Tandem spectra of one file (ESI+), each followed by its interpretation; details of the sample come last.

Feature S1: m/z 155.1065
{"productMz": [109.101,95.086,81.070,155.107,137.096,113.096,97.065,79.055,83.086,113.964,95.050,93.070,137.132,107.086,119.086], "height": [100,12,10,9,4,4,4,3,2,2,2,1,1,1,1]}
C9H15O2+; most likely C9H14O2 as [M+H]+. No structure assigned. RT = 7.3 min.
Possible structures for C9H14O2 [M+H]+ (probability): 43% 2-nonen-4-olide, CCCCCC1C=CC(=O)O1; 5% 2-butan-2-yl-2,3-dihydropyran-6-one, CCC(C)C1CC=CC(=O)O1; 3% 2-butyl-3-methyl-2H-furan-5-one, CCCCC1OC(=O)C=C1C; 49% none of these

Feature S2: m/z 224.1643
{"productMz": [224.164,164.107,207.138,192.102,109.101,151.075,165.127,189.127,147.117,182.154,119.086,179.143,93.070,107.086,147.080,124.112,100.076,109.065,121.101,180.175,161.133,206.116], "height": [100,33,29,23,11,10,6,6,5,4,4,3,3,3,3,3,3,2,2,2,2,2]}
Ion formula C13H22NO2+; adduct and structure open. RT = 7.1 min

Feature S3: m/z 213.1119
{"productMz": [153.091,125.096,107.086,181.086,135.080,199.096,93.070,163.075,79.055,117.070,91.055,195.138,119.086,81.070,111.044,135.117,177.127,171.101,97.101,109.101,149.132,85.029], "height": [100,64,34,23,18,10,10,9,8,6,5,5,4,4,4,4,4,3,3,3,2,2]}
Ion formula C11H17O4+; adduct and structure open. Possibly formed in the source. RT = 7.1 min

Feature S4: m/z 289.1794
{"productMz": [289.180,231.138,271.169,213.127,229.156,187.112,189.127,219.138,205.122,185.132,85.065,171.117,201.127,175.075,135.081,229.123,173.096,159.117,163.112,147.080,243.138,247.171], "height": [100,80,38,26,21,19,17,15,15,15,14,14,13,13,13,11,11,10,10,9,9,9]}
Ion formula C18H25O3+; adduct and structure open. RT = 7.2 min

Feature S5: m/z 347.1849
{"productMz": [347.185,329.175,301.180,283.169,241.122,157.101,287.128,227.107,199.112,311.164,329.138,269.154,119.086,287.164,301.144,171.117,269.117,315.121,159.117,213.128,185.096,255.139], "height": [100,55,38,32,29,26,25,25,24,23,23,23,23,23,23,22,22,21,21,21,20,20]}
Ion formula C20H27O5+; adduct and structure open. RT = 7.3 min

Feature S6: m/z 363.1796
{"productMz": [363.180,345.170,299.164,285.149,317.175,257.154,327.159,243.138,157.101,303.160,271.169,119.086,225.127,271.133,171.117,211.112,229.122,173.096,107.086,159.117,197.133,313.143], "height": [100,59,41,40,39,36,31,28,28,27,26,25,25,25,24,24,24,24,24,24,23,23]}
Ion formula C20H27O6+; adduct and structure open. RT = 7.3 min

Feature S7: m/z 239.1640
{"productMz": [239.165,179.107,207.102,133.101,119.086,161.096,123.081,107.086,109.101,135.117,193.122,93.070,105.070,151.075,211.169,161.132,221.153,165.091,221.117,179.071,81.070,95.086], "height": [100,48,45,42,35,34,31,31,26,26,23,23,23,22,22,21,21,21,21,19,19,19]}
Ion formula C14H23O3+; adduct and structure open. RT = 7.2 min

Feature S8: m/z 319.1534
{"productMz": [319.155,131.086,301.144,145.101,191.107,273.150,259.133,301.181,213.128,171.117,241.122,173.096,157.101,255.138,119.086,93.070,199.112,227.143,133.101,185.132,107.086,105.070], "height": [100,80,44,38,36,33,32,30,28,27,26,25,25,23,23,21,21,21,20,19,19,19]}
Ion formula C18H23O5+; adduct and structure open. RT = 7.3 min

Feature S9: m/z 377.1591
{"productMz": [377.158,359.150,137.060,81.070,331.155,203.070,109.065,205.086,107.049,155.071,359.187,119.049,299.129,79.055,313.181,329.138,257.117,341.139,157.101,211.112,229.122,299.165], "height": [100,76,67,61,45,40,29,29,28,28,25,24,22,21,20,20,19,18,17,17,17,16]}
Ion formula C20H25O7+; adduct and structure open. Possibly formed in the source. RT = 7.2 min

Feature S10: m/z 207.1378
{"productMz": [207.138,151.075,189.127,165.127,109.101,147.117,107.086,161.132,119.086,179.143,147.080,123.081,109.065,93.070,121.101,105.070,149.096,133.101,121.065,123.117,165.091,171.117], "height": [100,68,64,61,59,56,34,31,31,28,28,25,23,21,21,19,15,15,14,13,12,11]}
Ion formula C13H19O2+; adduct and structure open. RT = 7.1 min

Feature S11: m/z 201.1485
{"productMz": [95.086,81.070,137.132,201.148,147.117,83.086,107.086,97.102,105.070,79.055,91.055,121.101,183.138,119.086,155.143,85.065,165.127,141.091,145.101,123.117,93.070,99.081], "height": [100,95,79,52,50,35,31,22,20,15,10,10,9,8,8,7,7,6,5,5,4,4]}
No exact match. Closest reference: Brassylic acid, O=C(O)CCCCCCCCCCCC(=O)O ([M+H-H2O]+ 227.1642), shifted by -26.0157 (-C2H2). That gives C11H21O3+. The formula is firmer than the structure. RT = 7.3 min

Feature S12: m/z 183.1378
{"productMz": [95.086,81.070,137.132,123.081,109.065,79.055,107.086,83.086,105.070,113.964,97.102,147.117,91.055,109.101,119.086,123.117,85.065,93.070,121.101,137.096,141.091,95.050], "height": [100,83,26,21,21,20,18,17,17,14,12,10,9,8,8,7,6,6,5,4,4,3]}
Ion formula C11H19O2+; adduct and structure open. RT = 7.3 min

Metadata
Source given for the study: environmental samples
Mass spectrometer: Q Exactive
Preparation in this study: Seawater spiked with xenobiotics, stored at pH 2 or pH 7 for 20 h, solid phase extraction on PPL resin, LC-MS on Q Exactive.
Study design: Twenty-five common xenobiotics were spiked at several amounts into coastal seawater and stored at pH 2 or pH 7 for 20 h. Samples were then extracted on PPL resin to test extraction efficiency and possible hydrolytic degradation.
Treatment: xenobiotic mix spike
Storage ph: 2
Setting: coastal seawater pier
Dose: 0 ng
Material: seawater extracted on PPL resin
Time: 20 h
Project: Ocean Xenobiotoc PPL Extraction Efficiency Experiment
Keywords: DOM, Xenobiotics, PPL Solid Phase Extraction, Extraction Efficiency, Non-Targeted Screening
